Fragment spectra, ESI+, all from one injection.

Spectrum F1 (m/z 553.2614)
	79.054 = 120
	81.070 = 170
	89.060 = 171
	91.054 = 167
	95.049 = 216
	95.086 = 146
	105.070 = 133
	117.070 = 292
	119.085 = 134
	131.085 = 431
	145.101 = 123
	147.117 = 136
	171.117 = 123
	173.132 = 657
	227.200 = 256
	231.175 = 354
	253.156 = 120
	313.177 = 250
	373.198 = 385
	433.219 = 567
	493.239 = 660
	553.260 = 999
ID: Ion C26H42NaO11+, likely [M+Na]+ of C26H42O11; structure open. Estimated probability 0.91. Retention 5.8 min.
Peaks: 553.260 C26H42NaO11+ precursor | 493.239 C24H38NaO9+ loss of C2H4O2 | 433.219 C22H34NaO7+ | 373.198 C20H30NaO5+ | 313.177 C18H26NaO3+ | 253.156 C16H22NaO+ | 231.175 C16H23O+ | 227.200 C14H27O2+ | 173.132 C13H17+ | 171.117 C13H15+ | 147.117 C11H15+ | 145.101 C11H13+ | 131.085 C10H11+ | 119.085 C9H11+ | 117.070 C9H9+ | 105.070 C8H9+ | 95.086 C7H11+ | 95.049 C6H7O+ | 91.054 C7H7+ | 89.060 C4H9O2+ | 81.070 C6H9+ | 79.054 C6H7+

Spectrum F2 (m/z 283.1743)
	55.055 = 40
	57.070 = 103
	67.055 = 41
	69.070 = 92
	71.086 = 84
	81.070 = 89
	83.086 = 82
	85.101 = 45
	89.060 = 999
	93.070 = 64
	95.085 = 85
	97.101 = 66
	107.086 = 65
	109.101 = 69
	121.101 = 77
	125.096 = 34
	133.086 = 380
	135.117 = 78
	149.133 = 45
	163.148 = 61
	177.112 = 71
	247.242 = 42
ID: [M+H]+ of C12H26O7: Hexaethylene glycol, OCCOCCOCCOCCOCCOCCO, or an isomer much like it. Likely class: Organooxygen compounds. Estimated probability 0.92. Retention 5.8 min.
Peaks: 177.112 C8H17O4+ | 149.133 C11H17+ | 135.117 C10H15+ | 121.101 C9H13+ | 109.101 C8H13+ | 107.086 C8H11+ | 97.101 C7H13+ | 95.085 C7H11+ | 93.070 C7H9+ | 89.060 C4H9O2+ | 85.101 C6H13+ | 83.086 C6H11+ | 81.070 C6H9+ | 71.086 C5H11+ | 69.070 C5H9+ | 67.055 C5H7+ | 57.070 C4H9+ | 55.055 C4H7+
Candidates for C12H26O7 [M+H]+, with the chance of each: Hexaethylene glycol, OCCOCCOCCOCCOCCOCCO: 0.46 | other: 0.54

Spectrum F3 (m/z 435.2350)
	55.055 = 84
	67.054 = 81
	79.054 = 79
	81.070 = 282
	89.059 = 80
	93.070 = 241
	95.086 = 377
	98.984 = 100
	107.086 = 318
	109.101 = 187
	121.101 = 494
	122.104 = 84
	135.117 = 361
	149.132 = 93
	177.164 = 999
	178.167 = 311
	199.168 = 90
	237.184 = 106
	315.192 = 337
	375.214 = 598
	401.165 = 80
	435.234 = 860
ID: Ion C22H36NaO7+, likely [M+Na]+ of C22H36O7; structure open. Estimated probability 0.97. Retention 5.8 min.
Peaks: 435.234 C22H36NaO7+ precursor | 375.214 C20H32NaO5+ loss of C2H4O2 | 315.192 C18H28NaO3+ | 237.184 C15H25O2+ | 199.168 C12H23O2+ | 177.164 C13H21+ | 149.132 C11H17+ | 135.117 C10H15+ | 121.101 C9H13+ | 109.101 C8H13+ | 107.086 C8H11+ | 95.086 C7H11+ | 93.070 C7H9+ | 89.059 C4H9O2+ | 81.070 C6H9+ | 79.054 C6H7+ | 67.054 C5H7+ | 55.055 C4H7+

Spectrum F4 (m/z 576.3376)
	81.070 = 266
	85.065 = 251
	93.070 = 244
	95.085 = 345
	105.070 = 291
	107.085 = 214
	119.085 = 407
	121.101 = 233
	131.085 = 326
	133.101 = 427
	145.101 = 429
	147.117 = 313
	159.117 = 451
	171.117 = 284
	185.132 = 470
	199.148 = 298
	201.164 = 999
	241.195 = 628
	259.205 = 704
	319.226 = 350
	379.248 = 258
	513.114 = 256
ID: Level 3: related to the [M+NH4]+ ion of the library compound, C=C1C(OC2OC(CO)C(O)C(O)C2O)CC2C(C)(C)C(O)CCC2(C)C1CCC(C)=CCOC(=O)CC(=O)O, with -C (-12.0000 Da). (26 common, 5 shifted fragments) Formula C28H46O11, [M+NH4]+. The formula is firmer than the structure. Retention 5.8 min.
Peaks: 241.195 C18H25+ | 201.164 C15H21+ | 199.148 C15H19+ | 185.132 C14H17+ | 171.117 C13H15+ | 159.117 C12H15+ | 147.117 C11H15+ | 145.101 C11H13+ | 131.085 C10H11+ | 121.101 C9H13+ | 119.085 C9H11+ | 107.085 C8H11+ | 105.070 C8H9+ | 95.085 C7H11+ | 93.070 C7H9+ | 81.070 C6H9+

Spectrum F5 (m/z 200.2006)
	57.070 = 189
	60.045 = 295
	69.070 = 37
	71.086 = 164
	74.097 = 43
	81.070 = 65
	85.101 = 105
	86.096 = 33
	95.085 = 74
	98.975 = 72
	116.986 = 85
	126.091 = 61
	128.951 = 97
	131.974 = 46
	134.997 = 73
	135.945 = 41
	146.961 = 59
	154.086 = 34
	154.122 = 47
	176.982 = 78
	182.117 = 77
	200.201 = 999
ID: Ion C12H26NO+, likely [M+H]+ of C12H25NO; structure open. Estimated probability 0.94. Retention 5.8 min.
Peaks: 200.201 C12H26NO+ precursor | 95.085 C7H11+ | 86.096 C5H12N+ | 85.101 C6H13+ | 81.070 C6H9+ | 74.097 C4H12N+ | 71.086 C5H11+ | 69.070 C5H9+ | 60.045 C2H6NO+ | 57.070 C4H9+

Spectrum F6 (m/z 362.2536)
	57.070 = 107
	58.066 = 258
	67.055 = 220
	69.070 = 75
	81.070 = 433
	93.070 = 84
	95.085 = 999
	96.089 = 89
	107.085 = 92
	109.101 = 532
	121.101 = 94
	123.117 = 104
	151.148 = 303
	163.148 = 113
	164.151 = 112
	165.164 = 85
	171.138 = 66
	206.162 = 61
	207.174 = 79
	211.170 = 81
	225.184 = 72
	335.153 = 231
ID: The ion is C18H36NO6+. Estimated probability 1.00. Retention 5.8 min.
Peaks: 225.184 C14H25O2+ | 211.170 C13H23O2+ | 171.138 C10H19O2+ | 165.164 C12H21+ | 163.148 C12H19+ | 151.148 C11H19+ | 123.117 C9H15+ | 121.101 C9H13+ | 109.101 C8H13+ | 107.085 C8H11+ | 95.085 C7H11+ | 93.070 C7H9+ | 81.070 C6H9+ | 69.070 C5H9+ | 67.055 C5H7+ | 57.070 C4H9+

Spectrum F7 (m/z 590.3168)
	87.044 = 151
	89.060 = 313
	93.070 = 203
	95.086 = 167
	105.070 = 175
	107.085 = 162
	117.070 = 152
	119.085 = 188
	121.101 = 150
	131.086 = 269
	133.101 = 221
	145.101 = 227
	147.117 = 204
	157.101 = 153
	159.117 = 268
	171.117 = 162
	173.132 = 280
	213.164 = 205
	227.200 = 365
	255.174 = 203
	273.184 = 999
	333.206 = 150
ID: Ion C28H48NO12+, likely [M+NH4]+ of C28H44O12; structure open. Estimated probability 0.97. Retention 5.8 min.
Peaks: 333.206 C20H29O4+ | 273.184 C18H25O2+ | 255.174 C18H23O+ | 227.200 C14H27O2+ | 213.164 C16H21+ | 173.132 C13H17+ | 171.117 C13H15+ | 159.117 C12H15+ | 157.101 C12H13+ | 147.117 C11H15+ | 145.101 C11H13+ | 131.086 C10H11+ | 121.101 C9H13+ | 119.085 C9H11+ | 117.070 C9H9+ | 107.085 C8H11+ | 105.070 C8H9+ | 95.086 C7H11+ | 93.070 C7H9+ | 89.060 C4H9O2+ | 87.044 C4H7O2+

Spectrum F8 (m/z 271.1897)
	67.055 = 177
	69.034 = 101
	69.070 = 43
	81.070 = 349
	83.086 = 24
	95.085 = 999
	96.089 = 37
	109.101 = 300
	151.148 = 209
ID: Ion C15H27O4+, likely [M+H]+ of C15H26O4; structure open. Estimated probability 0.90. Retention 5.8 min.
Peaks: 151.148 C11H19+ | 109.101 C8H13+ | 95.085 C7H11+ | 81.070 C6H9+ | 69.070 C5H9+ | 69.034 C4H5O+ | 67.055 C5H7+

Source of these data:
Organism or sample type: Homo sapiens
MS platform: Q Exactive
Study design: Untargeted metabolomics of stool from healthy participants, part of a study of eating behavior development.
Material: stool
Method: C18 RP-UHPLC, Q Exactive, positive mode
Clinical group: healthy
Extract: ethanol-water (9:1)
Title: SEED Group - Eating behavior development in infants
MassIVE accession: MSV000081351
